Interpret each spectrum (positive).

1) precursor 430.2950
(161.1322;0.106) <C12H17+>;
(163.1478;0.058) <C12H19+>;
(170.1173;0.276) <C9H16NO2+ from *c1c(O)c(C(C)CC)n(C)c1O>;
(182.1174;0.246) <C10H16NO2+>;
(196.0964;0.076) <C10H14NO3+ from *C(=O)c1c(O)c(C(C)CC)n(C)c1O>;
(214.1071;1.000) <C10H16NO4+>;
(316.2266;0.075) <C20H30NO2+>;
(340.2266;0.111) <C22H30NO2+ (C4H10O2 lost)>;
(358.2369;0.130) <C22H32NO3+ from *C1C=CC2CC(C)CC(C)C2C1C(=O)c1c(O)c(C(C)CC)n(C)c1O>;
(388.2844;0.058) <C24H38NO3+ (C2H2O lost)>;
(394.2736;0.167) <C26H36NO2+ (2 H2O lost)>;
(412.2839;0.859) <C26H38NO3+ (H2O lost)>;
(413.2875;0.133);
(430.2937;0.101) <C26H40NO4+ precursor>
Call: [M+H]+ of C26H39NO4; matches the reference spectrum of CCC(C)c1c(O)c(C(=O)C2C3C(C)CC(C)CC3C=CC2C2(C)OC2C)c(O)n1C. RT = 585 s

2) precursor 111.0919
(56.0501;0.009);
(68.0500;0.043) <C4H6N+ (C2H5N lost)>;
(69.0453;0.044) <C3H5N2+ (C3H6 lost)>;
(70.0657;0.280) <C4H8N+ (C2H3N lost)>;
(71.0609;0.027) <C3H7N2+ (C3H4 lost)>;
(83.0608;0.020) <C4H7N2+ (C2H4 lost)>;
(85.0764;0.019) <C4H9N2+ (C2H2 lost)>;
(88.0046;0.050);
(89.0023;0.009);
(94.0654;0.015) <C6H8N+ (NH3 lost)>;
(95.0607;0.017) <C5H7N2+ (CH4 lost)>;
(96.0684;0.008);
(97.0099;0.012);
(111.0918;1.000) <C6H11N2+ precursor>
Call: The ion is C6H11N2+. Estimated probability 1.00. RT = 600 s

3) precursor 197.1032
(70.0657;0.112) <C4H8N+>;
(91.0545;0.163);
(110.0714;0.254) <C5H8N3+ (C3H5NO2 lost)>;
(111.0917;0.159) <C6H11N2+ (C2H2N2O2 lost)>;
(112.0871;0.174) <C5H10N3+ (C3H3NO2 lost)>;
(113.0823;0.535) <C4H9N4+ (C4H4O2 lost)>;
(114.1026;0.112) <C5H12N3+ (C3HNO2 lost)>;
(137.0820;0.500) <C6H9N4+ (C2H4O2 lost)>;
(138.1022;0.148) <C7H12N3+ (CHNO2 lost)>;
(151.0975;0.259) <C7H11N4+ (CH2O2 lost)>;
(155.0924;1.000) <C6H11N4O+ (C2H2O lost)>;
(179.0925;0.953) <C8H11N4O+ (H2O lost)>;
(179.1278;0.122);
(197.1031;0.489) <C8H13N4O2+ precursor>
Call: The ion is C8H13N4O2+. Estimated probability 0.99. RT = 602 s

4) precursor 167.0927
(59.0610;0.040) <C2H7N2+>;
(83.0607;0.030);
(85.0764;0.023);
(97.0763;0.020);
(109.0761;0.069) <C6H9N2+ (CH2N2O lost)>;
(111.0918;0.030);
(112.0873;0.022);
(124.0870;0.145) <C6H10N3+ (HNCO lost)>;
(125.0821;1.000) <C5H9N4+ (C2H2O lost)>;
(126.0661;0.021);
(126.0856;0.030);
(126.1025;0.032);
(150.1023;0.081);
(167.0921;0.132) <C7H11N4O+ precursor>
Call: Ion C7H11N4O+, likely [M+H]+ of C7H10N4O; structure open. Likely class: Organonitrogen compounds. Estimated probability 0.95. RT = 599 s.
Possible structures for C7H10N4O [M+H]+ (probability): CC(=O)Nc1nc(C)nc(C)n1 (in silico) 0.06; CC(=O)Nc1nnc(C)c(C)n1 (in silico) 0.05; N-[6-(methylamino)pyrimidin-4-yl]acetamide, CNc1cc(NC(C)=O)ncn1 0.04; something else 0.85

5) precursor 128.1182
(56.0502;0.022);
(58.0658;0.043) <C3H8N+ (C3H6N2 lost)>;
(59.0610;0.075) <C2H7N2+ (C4H7N lost)>;
(60.0450;0.023);
(70.0656;0.344) <C4H8N+ (C2H6N2 lost)>;
(82.0655;0.062) <C5H8N+ (CH6N2 lost)>;
(83.0607;0.024);
(84.0811;0.033);
(85.0764;0.096) <C4H9N2+ (C2H5N lost)>;
(86.0604;0.040);
(100.0759;0.041);
(111.0917;1.000) <C6H11N2+ (NH3 lost)>;
(112.0948;0.048);
(128.1180;0.203) <C6H14N3+ precursor>
Call: The ion is C6H14N3+. Estimated probability 1.00. RT = 606 s.
Possible structures for C6H13N3 [M+H]+ (probability): 2-(2-methyl-4,5-dihydroimidazol-1-yl)ethanamine, CC1=NCCN1CCN 0.10; something else 0.90

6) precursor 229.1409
(67.0549;0.039) <C5H7+>;
(81.0703;0.061) <C6H9+>;
(83.0859;0.063) <C6H11+>;
(95.0859;0.135) <C7H11+>;
(109.1013;0.092) <C8H13+>;
(110.0714;0.039);
(147.0663;0.074);
(148.0865;0.057);
(161.0822;0.043);
(175.1477;0.072);
(187.0976;0.082);
(188.0924;0.117);
(202.1080;0.039);
(229.1405;1.000) <C10H22NaO4+ precursor>
Call: Ion C10H22NaO4+, likely [M+Na]+ of C10H22O4; structure open. Likely class: Organooxygen compounds. Another ion of the same compound would help confirm this. Estimated probability 0.91. RT = 597 s

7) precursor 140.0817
(56.0502;0.063) <C3H6N+ (C3H4N2O lost)>;
(57.0454;0.076) <C2H5N2+ (C4H5NO lost)>;
(58.0294;0.317) <C2H4NO+ (C4H6N2 lost)>;
(95.0607;0.065) <C5H7N2+ (CH3NO lost)>;
(97.0763;0.078) <C5H9N2+ (HNCO lost)>;
(98.0715;1.000) <C4H8N3+ (C2H2O lost)>;
(98.0966;0.046);
(99.0555;0.321) <C4H7N2O+ (C2H3N lost)>;
(99.0919;0.054);
(112.0873;0.045) <C5H10N3+ (CO lost)>;
(116.9720;0.250);
(122.0713;0.504) <C6H8N3+ (H2O lost)>;
(123.0916;0.049);
(140.0816;0.642) <C6H10N3O+ precursor>
Call: The ion is C6H10N3O+. Estimated probability 0.99. RT = 590 s

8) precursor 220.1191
(109.0762;0.228) <C6H9N2+>;
(110.0715;0.341) <C5H8N3+>;
(111.0918;0.432) <C6H11N2+>;
(112.0872;0.388) <C5H10N3+>;
(136.0867;0.437) <C7H10N3+ (C3H4N2O lost)>;
(137.0820;0.656) <C6H9N4+ (C4H5NO lost)>;
(138.1023;0.257) <C7H12N3+ (C3H2N2O lost)>;
(151.0974;0.223) <C7H11N4+ (C3H3NO lost)>;
(161.0819;0.302) <C8H9N4+ (C2H5NO lost)>;
(162.1021;0.211) <C9H12N3+ (CH2N2O lost)>;
(177.1131;0.405);
(178.1085;0.627) <C8H12N5+ (C2H2O lost)>;
(179.0925;1.000) <C8H11N4O+ (C2H3N lost)>;
(220.1185;0.569) <C10H14N5O+ precursor>
Call: Tentative composition C10H14N5O+. Estimated probability 0.69. RT = 597 s

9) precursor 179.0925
(56.0138;0.141) <C2H2NO+>;
(95.0607;0.189) <C5H7N2+ (C3H4N2O lost)>;
(96.0559;0.059) <C4H6N3+ (C4H5NO lost)>;
(97.0399;0.171) <C4H5N2O+ (C4H6N2 lost)>;
(97.0763;0.059) <C5H9N2+ (C3H2N2O lost)>;
(110.0714;0.099) <C5H8N3+ (C3H3NO lost)>;
(120.0557;0.046) <C6H6N3+ (C2H5NO lost)>;
(136.0868;0.121) <C7H10N3+ (HNCO lost)>;
(137.0820;1.000) <C6H9N4+ (C2H2O lost)>;
(138.0665;0.047) <C6H8N3O+ (C2H3N lost)>;
(138.1022;0.090);
(161.0818;0.055) <C8H9N4+ (H2O lost)>;
(162.1022;0.049);
(179.0926;0.356) <C8H11N4O+ precursor>
Call: The ion is C8H11N4O+. Estimated probability 0.96. RT = 585 s

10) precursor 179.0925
(56.0138;0.171) <C2H2NO+>;
(68.0500;0.037);
(95.0607;0.168) <C5H7N2+ (C3H4N2O lost)>;
(96.0559;0.044) <C4H6N3+ (C4H5NO lost)>;
(97.0399;0.173) <C4H5N2O+ (C4H6N2 lost)>;
(97.0763;0.043) <C5H9N2+ (C3H2N2O lost)>;
(110.0714;0.075) <C5H8N3+ (C3H3NO lost)>;
(120.0557;0.044) <C6H6N3+ (C2H5NO lost)>;
(136.0868;0.088) <C7H10N3+ (HNCO lost)>;
(137.0820;1.000) <C6H9N4+ (C2H2O lost)>;
(138.0665;0.041) <C6H8N3O+ (C2H3N lost)>;
(138.1024;0.064);
(161.0818;0.044) <C8H9N4+ (H2O lost)>;
(179.0926;0.341) <C8H11N4O+ precursor>
Call: The ion is C8H11N4O+. Estimated probability 0.97. RT = 595 s

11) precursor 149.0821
(67.0296;0.616) <C3H3N2+ (C4H6N2 lost)>;
(68.0500;0.077) <C4H6N+ (C3H3N3 lost)>;
(81.0452;0.062) <C4H5N2+ (C3H4N2 lost)>;
(106.0402;0.043) <C5H4N3+ (C2H5N lost)>;
(107.0606;0.155) <C6H7N2+ (CH2N2 lost)>;
(108.0565;0.095) <C5H6N3+ (C2H3N lost)>;
(108.0684;0.302) <C6H8N2+•>;
(109.0765;0.097) <C6H9N2+ (CN2 lost)>;
(110.0840;0.138);
(121.0284;0.045);
(122.0713;0.301) <C6H8N3+ (HCN lost)>;
(123.0917;0.036);
(140.0817;0.069);
(149.0819;1.000) <C7H9N4+ precursor>
Call: The ion is C7H9N4+. Estimated probability 1.00. RT = 601 s

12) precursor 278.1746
(57.0705;0.074) <C4H9+>;
(59.0498;0.164) <C3H7O+>;
(87.0443;0.053) <C4H7O2+>;
(95.0855;0.017) <C7H11+>;
(97.1011;0.036) <C7H13+>;
(110.0715;0.018);
(124.0872;0.017);
(140.0339;0.153) <C6H6NO3+>;
(149.0232;0.212) <C8H5O3+>;
(154.0495;0.053) <C7H8NO3+>;
(166.0856;0.020) <C9H12NO2+>;
(208.0963;0.042) <C11H14NO3+ (C5H10 lost)>;
(219.0575;0.027);
(278.1744;1.000) <C16H24NO3+ precursor>
Call: Ion C16H24NO3+, likely [M+H]+ of C16H23NO3; structure open. Estimated probability 0.90. RT = 582 s.
Possible structures for C16H23NO3 [M+H]+ (probability): Hypocrellutin A, CC1CC(C)C2c3c(ccn(O)c3=O)OC(C)(C1)C2C 0.06; CC1CC(C)C2c3c(ccn(O)c3=O)OC(C)C2(C)C1 0.06; Cordypyridone B, C=CC1(C)CC(C)CC(C)C1c1c(O)ccn(O)c1=O 0.04; something else 0.84

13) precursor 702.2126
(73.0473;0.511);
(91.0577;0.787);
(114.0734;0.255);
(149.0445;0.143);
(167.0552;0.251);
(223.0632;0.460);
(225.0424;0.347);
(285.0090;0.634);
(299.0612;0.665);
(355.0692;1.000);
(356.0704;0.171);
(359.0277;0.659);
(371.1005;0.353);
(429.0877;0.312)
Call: Unknown. RT = 571 s

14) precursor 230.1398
(110.0715;0.044) <C5H8N3+>;
(122.0715;0.031) <C6H8N3+>;
(124.0873;0.039) <C6H10N3+>;
(134.0713;0.028) <C7H8N3+ (C5H8N2 lost)>;
(147.0665;0.037) <C7H7N4+ (C5H9N lost)>;
(148.0866;0.146) <C8H10N3+ (C4H6N2 lost)>;
(149.0816;0.055) <C7H9N4+ (C5H7N lost)>;
(163.0979;0.038) <C8H11N4+ (C4H5N lost)>;
(187.0978;0.039) <C10H11N4+ (C2H5N lost)>;
(188.0922;0.075);
(189.1136;0.083) <C10H13N4+ (C2H3N lost)>;
(190.1080;0.049);
(191.1165;0.031) <C9H13N5+•>;
(230.1400;1.000) <C12H16N5+ precursor>
Call: The ion is C12H16N5+. Another ion of the same compound would help confirm this. Estimated probability 0.92. RT = 596 s

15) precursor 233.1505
(109.0761;0.303) <C6H9N2+>;
(110.0713;0.285) <C5H8N3+>;
(112.0872;0.300) <C5H10N3+>;
(124.0869;0.335) <C6H10N3+>;
(136.0866;0.241) <C7H10N3+ (C4H7N3 lost)>;
(149.0816;0.263) <C7H9N4+ (C4H8N2 lost)>;
(150.1020;0.396) <C8H12N3+ (C3H5N3 lost)>;
(151.0974;0.508) <C7H11N4+ (C4H6N2 lost)>;
(174.1274;0.263);
(175.0981;0.278) <C9H11N4+ (C2H6N2 lost)>;
(190.1086;0.373) <C9H12N5+ (C2H5N lost)>;
(192.1239;0.347) <C9H14N5+ (C2H3N lost)>;
(216.1244;0.281) <C11H14N5+ (NH3 lost)>;
(233.1516;1.000) <C11H17N6+ precursor>
Call: The ion is C11H17N6+. Another ion of the same compound would help confirm this. Estimated probability 0.97. RT = 583 s

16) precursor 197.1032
(85.0764;0.158) <C4H9N2+>;
(91.0546;0.333);
(110.0714;0.356) <C5H8N3+ (C3H5NO2 lost)>;
(111.0918;0.201) <C6H11N2+ (C2H2N2O2 lost)>;
(112.0871;0.259) <C5H10N3+ (C3H3NO2 lost)>;
(113.0823;0.599) <C4H9N4+ (C4H4O2 lost)>;
(114.1028;0.157) <C5H12N3+ (C3HNO2 lost)>;
(137.0820;0.543) <C6H9N4+ (C2H4O2 lost)>;
(138.1023;0.221) <C7H12N3+ (CHNO2 lost)>;
(151.0975;0.365) <C7H11N4+ (CH2O2 lost)>;
(155.0925;0.978) <C6H11N4O+ (C2H2O lost)>;
(179.0925;1.000) <C8H11N4O+ (H2O lost)>;
(179.1282;0.148);
(197.1031;0.520) <C8H13N4O2+ precursor>
Call: Ion C8H13N4O2+, likely [M+H]+ of C8H12N4O2; structure open. Estimated probability 0.90. RT = 590 s

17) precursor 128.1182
(58.0658;0.042) <C3H8N+ (C3H6N2 lost)>;
(59.0610;0.080) <C2H7N2+ (C4H7N lost)>;
(60.0450;0.022);
(70.0657;0.357) <C4H8N+ (C2H6N2 lost)>;
(82.0655;0.048) <C5H8N+ (CH6N2 lost)>;
(83.0608;0.028);
(84.0811;0.033);
(85.0764;0.118) <C4H9N2+ (C2H5N lost)>;
(86.0604;0.044);
(87.0921;0.023);
(100.0760;0.033);
(111.0918;1.000) <C6H11N2+ (NH3 lost)>;
(112.0950;0.051);
(128.1180;0.205) <C6H14N3+ precursor>
Call: The ion is C6H14N3+. Estimated probability 1.00. RT = 595 s.
Possible structures for C6H13N3 [M+H]+ (probability): 2-(2-methyl-4,5-dihydroimidazol-1-yl)ethanamine, CC1=NCCN1CCN 0.10; something else 0.90

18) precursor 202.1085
(79.0295;0.027);
(93.0451;0.035);
(95.0607;0.022);
(119.0604;0.023);
(120.0557;0.119) <C6H6N3+ (C4H6N2 lost)>;
(121.0639;0.028);
(134.0712;0.045) <C7H8N3+ (C3H4N2 lost)>;
(161.0819;1.000) <C8H9N4+ (C2H3N lost)>;
(162.0890;0.051);
(175.0976;0.041) <C9H11N4+ (HCN lost)>;
(179.0925;0.176);
(202.1086;0.354) <C10H12N5+ precursor>
Call: The ion is C10H12N5+. Estimated probability 0.99. RT = 600 s

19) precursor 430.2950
(161.1322;0.116) <C12H17+>;
(163.1479;0.068) <C12H19+>;
(170.1173;0.292) <C9H16NO2+ from *c1c(O)c(C(C)CC)n(C)c1O>;
(182.1174;0.244) <C10H16NO2+>;
(196.0964;0.068) <C10H14NO3+ from *C(=O)c1c(O)c(C(C)CC)n(C)c1O>;
(214.1071;1.000) <C10H16NO4+>;
(225.1633;0.054) <C17H21+>;
(316.2266;0.068) <C20H30NO2+>;
(340.2267;0.113) <C22H30NO2+ (C4H10O2 lost)>;
(358.2370;0.120) <C22H32NO3+ from *C1C=CC2CC(C)CC(C)C2C1C(=O)c1c(O)c(C(C)CC)n(C)c1O>;
(394.2738;0.166) <C26H36NO2+ (2 H2O lost)>;
(412.2840;0.854) <C26H38NO3+ (H2O lost)>;
(413.2872;0.136);
(430.2946;0.095) <C26H40NO4+ precursor>
Call: C26H39NO4, [M+H]+, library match (level 2). SMILES C1(C)OC1(C)C1C=CC2CC(C)CC(C)C2C1C(=O)c1c(O)c(C(C)CC)n(C)c1O. RT = 596 s

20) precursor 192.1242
(68.0500;0.080) <C4H6N+>;
(109.0761;0.218) <C6H9N2+ (C3H5N3 lost)>;
(110.0714;0.287) <C5H8N3+ (C4H6N2 lost)>;
(111.0797;0.090);
(111.0916;0.097) <C6H11N2+ (C3H3N3 lost)>;
(112.0871;0.134) <C5H10N3+ (C4H4N2 lost)>;
(124.0869;0.107) <C6H10N3+ (C3H4N2 lost)>;
(125.0821;0.089) <C5H9N4+ (C4H5N lost)>;
(134.0711;0.119) <C7H8N3+ (C2H6N2 lost)>;
(149.0819;0.387) <C7H9N4+ (C2H5N lost)>;
(150.1022;0.248) <C8H12N3+ (CH2N2 lost)>;
(151.0976;0.351) <C7H11N4+ (C2H3N lost)>;
(175.0975;0.196) <C9H11N4+ (NH3 lost)>;
(192.1240;1.000) <C9H14N5+ precursor>
Call: The ion is C9H14N5+. Estimated probability 0.98. RT = 603 s

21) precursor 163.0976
(54.0345;0.384) <C3H4N+>;
(81.0451;0.380) <C4H5N2+ (C4H6N2 lost)>;
(82.0529;0.298);
(95.0606;0.080) <C5H7N2+ (C3H4N2 lost)>;
(98.0715;0.030) <C4H8N3+ (C4H3N lost)>;
(120.0557;0.039) <C6H6N3+ (C2H5N lost)>;
(121.0635;0.046);
(121.0761;0.056) <C7H9N2+ (CH2N2 lost)>;
(122.0713;0.558) <C6H8N3+ (C2H3N lost)>;
(123.0792;0.329) <C6H9N3+•>;
(136.0867;0.183) <C7H10N3+ (HCN lost)>;
(140.0816;0.168);
(146.0711;0.036) <C8H8N3+ (NH3 lost)>;
(163.0975;1.000) <C8H11N4+ precursor>
Call: The ion is C8H11N4+. Estimated probability 1.00. RT = 587 s

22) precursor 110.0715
(56.0502;0.013) <C3H6N+ (C2H2N2 lost)>;
(68.0500;0.105) <C4H6N+ (CH2N2 lost)>;
(69.0453;0.147) <C3H5N2+ (C2H3N lost)>;
(70.0657;0.243) <C4H8N+ (CN2 lost)>;
(82.0655;0.013);
(83.0608;0.049) <C4H7N2+ (HCN lost)>;
(84.0811;0.009);
(87.0042;0.008);
(88.0046;0.058);
(93.0450;0.030) <C5H5N2+ (NH3 lost)>;
(94.0655;0.022);
(96.0686;0.008);
(97.0097;0.016);
(110.0714;1.000) <C5H8N3+ precursor>
Call: The ion is C5H8N3+. Estimated probability 1.00. RT = 601 s

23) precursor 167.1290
(56.0502;0.028);
(59.0610;0.056) <C2H7N2+>;
(70.0657;0.028);
(83.0607;0.039);
(85.0764;0.038);
(97.0763;0.028);
(109.0761;0.099) <C6H9N2+ (C2H6N2 lost)>;
(111.0918;0.044) <C6H11N2+ (C2H4N2 lost)>;
(124.0869;0.183) <C6H10N3+ (C2H5N lost)>;
(125.0821;1.000) <C5H9N4+ (C3H6 lost)>;
(126.0857;0.032);
(126.1024;0.043) <C6H12N3+ (C2H3N lost)>;
(150.1023;0.104) <C8H12N3+ (NH3 lost)>;
(167.1288;0.188) <C8H15N4+ precursor>
Call: The ion is C8H15N4+. Estimated probability 1.00. RT = 593 s

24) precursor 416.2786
(73.0290;0.222) <C3H5O2+>;
(80.9484;0.249);
(89.0602;0.278);
(119.0858;0.438) <C9H11+>;
(120.0890;0.087);
(133.0855;0.160);
(156.1016;0.192) <C8H14NO2+>;
(161.1322;0.101) <C12H17+>;
(168.1020;0.187) <C9H14NO2+>;
(200.0915;0.754) <C9H14NO4+>;
(344.2235;0.068) <C21H30NO3+ (C4H8O lost)>;
(380.2574;0.181) <C25H34NO2+ (2 H2O lost)>;
(398.2686;1.000) <C25H36NO3+ (H2O lost)>;
(399.2716;0.080)
Call: Ion C25H38NO4+, likely [M+H]+ of C25H37NO4; structure open. Estimated probability 0.98. RT = 591 s.
Possible structures for C25H37NO4 [M+H]+ (probability): CC1CC(C)C2C(C=CC(C3(C)OC3C)C2C(=O)C2=C(O)C(C(C)C)N(C)C2=O)C1 0.27; something else 0.73

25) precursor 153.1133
(68.0500;0.077) <C4H6N+ (C3H7N3 lost)>;
(70.0656;0.165) <C4H8N+ (C3H5N3 lost)>;
(71.0609;0.077) <C3H7N2+ (C4H6N2 lost)>;
(72.0449;0.057);
(85.0764;0.148) <C4H9N2+ (C3H4N2 lost)>;
(95.0606;0.163) <C5H7N2+ (C2H6N2 lost)>;
(97.0763;0.052) <C5H9N2+ (C2H4N2 lost)>;
(109.0762;0.107) <C6H9N2+ (CH4N2 lost)>;
(110.0714;0.306) <C5H8N3+ (C2H5N lost)>;
(111.0799;0.159);
(111.0917;0.375) <C6H11N2+ (CH2N2 lost)>;
(112.0871;0.778) <C5H10N3+ (C2H3N lost)>;
(136.0867;0.249) <C7H10N3+ (NH3 lost)>;
(153.1131;1.000) <C7H13N4+ precursor>
Call: The ion is C7H13N4+. Estimated probability 1.00. RT = 592 s

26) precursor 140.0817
(56.0502;0.068) <C3H6N+ (C3H4N2O lost)>;
(57.0454;0.070) <C2H5N2+ (C4H5NO lost)>;
(57.9355;0.053);
(58.0294;0.308) <C2H4NO+ (C4H6N2 lost)>;
(70.0657;0.043) <C4H8N+ (C2H2N2O lost)>;
(95.0607;0.049) <C5H7N2+ (CH3NO lost)>;
(97.0764;0.064) <C5H9N2+ (HNCO lost)>;
(98.0716;1.000) <C4H8N3+ (C2H2O lost)>;
(98.9615;0.061);
(99.0556;0.319) <C4H7N2O+ (C2H3N lost)>;
(99.0920;0.053);
(116.9720;0.348);
(122.0713;0.507) <C6H8N3+ (H2O lost)>;
(140.0816;0.630) <C6H10N3O+ precursor>
Call: The ion is C6H10N3O+. Estimated probability 0.99. RT = 580 s

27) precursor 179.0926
(56.0138;0.201) <C2H2NO+>;
(68.0500;0.036);
(95.0606;0.166) <C5H7N2+ (C3H4N2O lost)>;
(96.0559;0.045) <C4H6N3+ (C4H5NO lost)>;
(97.0399;0.198) <C4H5N2O+ (C4H6N2 lost)>;
(110.0714;0.076) <C5H8N3+ (C3H3NO lost)>;
(120.0557;0.045) <C6H6N3+ (C2H5NO lost)>;
(136.0867;0.092) <C7H10N3+ (HNCO lost)>;
(137.0820;1.000) <C6H9N4+ (C2H2O lost)>;
(138.0664;0.040) <C6H8N3O+ (C2H3N lost)>;
(138.1024;0.063);
(161.0818;0.046) <C8H9N4+ (H2O lost)>;
(162.1021;0.035);
(179.0925;0.338) <C8H11N4O+ precursor>
Call: The ion is C8H11N4O+. Estimated probability 0.97. RT = 606 s

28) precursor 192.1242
(83.0608;0.098) <C4H7N2+>;
(109.0761;0.247) <C6H9N2+ (C3H5N3 lost)>;
(110.0714;0.308) <C5H8N3+ (C4H6N2 lost)>;
(111.0795;0.130);
(111.0916;0.096) <C6H11N2+ (C3H3N3 lost)>;
(112.0871;0.152) <C5H10N3+ (C4H4N2 lost)>;
(124.0869;0.140) <C6H10N3+ (C3H4N2 lost)>;
(134.0710;0.130) <C7H8N3+ (C2H6N2 lost)>;
(149.0818;0.347) <C7H9N4+ (C2H5N lost)>;
(150.1020;0.289) <C8H12N3+ (CH2N2 lost)>;
(151.0976;0.411) <C7H11N4+ (C2H3N lost)>;
(152.1051;0.099) <C7H12N4+•>;
(175.0977;0.223) <C9H11N4+ (NH3 lost)>;
(192.1240;1.000) <C9H14N5+ precursor>
Call: The ion is C9H14N5+. Estimated probability 0.96. RT = 593 s

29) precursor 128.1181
(58.0658;0.057) <C3H8N+ (C3H6N2 lost)>;
(59.0610;0.092) <C2H7N2+ (C4H7N lost)>;
(70.0657;0.379) <C4H8N+ (C2H6N2 lost)>;
(82.0655;0.083) <C5H8N+ (CH6N2 lost)>;
(83.0608;0.031);
(84.0812;0.032);
(85.0764;0.113) <C4H9N2+ (C2H5N lost)>;
(86.0604;0.054);
(86.0968;0.027);
(87.0921;0.025);
(100.0761;0.029);
(111.0918;1.000) <C6H11N2+ (NH3 lost)>;
(112.0950;0.045);
(128.1182;0.168) <C6H14N3+ precursor>
Call: The ion is C6H14N3+. Estimated probability 1.00. RT = 574 s.
Possible structures for C6H13N3 [M+H]+ (probability): 2-(2-methyl-4,5-dihydroimidazol-1-yl)ethanamine, CC1=NCCN1CCN 0.10; something else 0.90

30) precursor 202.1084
(79.0294;0.034);
(93.0451;0.045) <C5H5N2+>;
(95.0608;0.033);
(119.0604;0.033);
(120.0556;0.156) <C6H6N3+ (C4H6N2 lost)>;
(121.0638;0.038);
(134.0711;0.070) <C7H8N3+ (C3H4N2 lost)>;
(156.1745;0.037);
(160.0866;0.039);
(161.0819;1.000) <C8H9N4+ (C2H3N lost)>;
(162.0887;0.089);
(175.0975;0.073) <C9H11N4+ (HCN lost)>;
(179.0925;0.175);
(202.1086;0.602) <C10H12N5+ precursor>
Call: The ion is C10H12N5+. Estimated probability 0.99. RT = 579 s

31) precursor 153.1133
(68.0500;0.094) <C4H6N+ (C3H7N3 lost)>;
(70.0657;0.191) <C4H8N+ (C3H5N3 lost)>;
(71.0609;0.086) <C3H7N2+ (C4H6N2 lost)>;
(72.0449;0.090);
(83.0608;0.069) <C4H7N2+ (C3H6N2 lost)>;
(85.0764;0.164) <C4H9N2+ (C3H4N2 lost)>;
(95.0607;0.187) <C5H7N2+ (C2H6N2 lost)>;
(109.0762;0.118) <C6H9N2+ (CH4N2 lost)>;
(110.0714;0.392) <C5H8N3+ (C2H5N lost)>;
(111.0798;0.216);
(111.0917;0.400) <C6H11N2+ (CH2N2 lost)>;
(112.0871;0.889) <C5H10N3+ (C2H3N lost)>;
(136.0867;0.316) <C7H10N3+ (NH3 lost)>;
(153.1131;1.000) <C7H13N4+ precursor>
Call: The ion is C7H13N4+. Estimated probability 1.00. RT = 603 s

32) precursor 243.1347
(110.0712;0.072) <C5H8N3+>;
(134.0712;0.081) <C7H8N3+>;
(136.0866;0.072) <C7H10N3+>;
(161.0819;0.555) <C8H9N4+ (C4H6N2 lost)>;
(175.0972;0.088) <C9H11N4+ (C3H4N2 lost)>;
(179.0924;0.142);
(200.0927;0.070) <C10H10N5+ (C2H5N lost)>;
(201.1148;0.099) <C11H13N4+ (CH2N2 lost)>;
(202.1085;1.000) <C10H12N5+ (C2H3N lost)>;
(203.1141;0.072);
(216.1239;0.061) <C11H14N5+ (HCN lost)>;
(220.1188;0.454);
(226.1797;0.183);
(243.1343;0.574) <C12H15N6+ precursor>
Call: The ion is C12H15N6+. Another ion of the same compound would help confirm this. Estimated probability 0.97. RT = 587 s

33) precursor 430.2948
(161.1322;0.097) <C12H17+>;
(163.1480;0.058) <C12H19+>;
(170.1172;0.287) <C9H16NO2+ from *c1c(O)c(C(C)CC)n(C)c1O>;
(182.1173;0.231) <C10H16NO2+>;
(196.0962;0.076) <C10H14NO3+ from *C(=O)c1c(O)c(C(C)CC)n(C)c1O>;
(196.1329;0.057) <C11H18NO2+>;
(214.1069;1.000) <C10H16NO4+>;
(316.2263;0.068) <C20H30NO2+>;
(340.2265;0.106) <C22H30NO2+ (C4H10O2 lost)>;
(358.2369;0.113) <C22H32NO3+ from *C1C=CC2CC(C)CC(C)C2C1C(=O)c1c(O)c(C(C)CC)n(C)c1O>;
(394.2733;0.158) <C26H36NO2+ (2 H2O lost)>;
(412.2838;0.812) <C26H38NO3+ (H2O lost)>;
(413.2870;0.131);
(430.2937;0.087) <C26H40NO4+ precursor>
Call: [M+H]+ of C26H39NO4; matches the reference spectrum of CCC(C)c1c(O)c(C(=O)C2C3C(C)CC(C)CC3C=CC2C2(C)OC2C)c(O)n1C. RT = 575 s

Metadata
MS platform: Q Exactive
Run type: standard
Method: C18 positive ESI Q Exactive Plus
Project: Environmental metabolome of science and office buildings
Tags: built environment
